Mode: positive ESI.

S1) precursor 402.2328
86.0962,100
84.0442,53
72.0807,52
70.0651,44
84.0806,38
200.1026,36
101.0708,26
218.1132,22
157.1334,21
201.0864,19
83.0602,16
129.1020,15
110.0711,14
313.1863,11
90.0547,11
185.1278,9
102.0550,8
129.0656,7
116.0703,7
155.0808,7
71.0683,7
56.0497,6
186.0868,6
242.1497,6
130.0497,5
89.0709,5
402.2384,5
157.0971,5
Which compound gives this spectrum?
Fragments: 86.0962 C5H12N+, 84.0442 C4H6NO+, 72.0807 C4H10N+, 70.0651 C4H8N+. Likely formula C17H31N5O6 ([M+H]+, ion C17H32N5O6+). Likely class: Polypeptides. (p = 0.98). tR 82 s.

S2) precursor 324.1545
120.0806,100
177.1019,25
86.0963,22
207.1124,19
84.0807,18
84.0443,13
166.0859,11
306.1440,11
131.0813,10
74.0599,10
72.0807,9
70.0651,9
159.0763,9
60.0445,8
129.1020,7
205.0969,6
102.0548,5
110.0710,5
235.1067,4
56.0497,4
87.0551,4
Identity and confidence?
Likely formula C15H21N3O5 ([M+H]+, ion C15H22N3O5+). (p = 0.99). tR 83 s.
Candidates for C15H21N3O5 [M+H]+, with the chance of each: Gly-Phe-Thr, CC(O)C(NC(=O)C(Cc1ccccc1)NC(=O)CN)C(=O)O (30%); something else (70%)

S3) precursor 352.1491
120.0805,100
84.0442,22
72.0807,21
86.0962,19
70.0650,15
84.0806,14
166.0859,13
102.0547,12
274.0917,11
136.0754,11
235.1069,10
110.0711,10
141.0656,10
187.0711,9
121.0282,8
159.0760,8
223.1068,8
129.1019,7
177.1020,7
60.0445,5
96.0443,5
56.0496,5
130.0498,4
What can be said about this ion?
Peaks explained: 120.0805 C8H10N+, 86.0962 C5H12N+, 84.0442 C4H6NO+, 72.0807 C4H10N+. Likely formula C16H21N3O6 ([M+H]+, ion C16H22N3O6+). (p = 0.97). tR 82 s.
Candidates for C16H21N3O6 [M+H]+, with the chance of each: Gly-Phe-Glu, NCC(=O)NC(Cc1ccccc1)C(=O)NC(CCC(=O)O)C(=O)O (7%); Phe-Glu-Gly, NC(Cc1ccccc1)C(=O)NC(CCC(=O)O)C(=O)NCC(=O)O (4%); something else (89%)

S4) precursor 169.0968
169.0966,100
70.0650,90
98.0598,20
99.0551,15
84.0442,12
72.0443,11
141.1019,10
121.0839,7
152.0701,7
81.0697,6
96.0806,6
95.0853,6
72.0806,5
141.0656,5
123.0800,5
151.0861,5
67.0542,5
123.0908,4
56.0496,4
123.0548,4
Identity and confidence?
The ion is C8H13N2O2+. (p = 0.99). tR 81 s.

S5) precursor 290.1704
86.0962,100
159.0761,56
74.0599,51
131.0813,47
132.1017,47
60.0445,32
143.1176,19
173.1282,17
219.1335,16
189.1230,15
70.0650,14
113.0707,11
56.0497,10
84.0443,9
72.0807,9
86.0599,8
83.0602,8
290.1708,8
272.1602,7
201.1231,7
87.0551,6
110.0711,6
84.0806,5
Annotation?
Assigned ions: 159.0761 C6H11N2O3+, 86.0962 C5H12N+, 74.0599 C3H8NO+. Likely formula C12H23N3O5 ([M+H]+, ion C12H24N3O5+). Likely class: Carboxylic acids and derivatives. (p = 0.98). tR 83 s.
Candidates for C12H23N3O5 [M+H]+, with the chance of each: Thr-Gly-Leu, CC(C)CC(NC(=O)CNC(=O)C(N)C(C)O)C(=O)O (29%); Thr-Gly-Ile, CCC(C)C(NC(=O)CNC(=O)C(N)C(C)O)C(=O)O (13%); something else (58%)

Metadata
Organism: Mus musculus
Instrument: Q Exactive
Study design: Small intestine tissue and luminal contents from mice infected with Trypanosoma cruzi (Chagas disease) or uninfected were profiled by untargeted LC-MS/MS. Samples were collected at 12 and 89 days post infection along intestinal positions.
Health: healthy
Treatment: uninfected control
Time: 12 days post infection
Method: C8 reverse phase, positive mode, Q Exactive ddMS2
Setting: duodenum
Material: small intestine tissue
Distance from anus: 50 cm
Study: Mice GIMap Small-Intestine Positive
Repository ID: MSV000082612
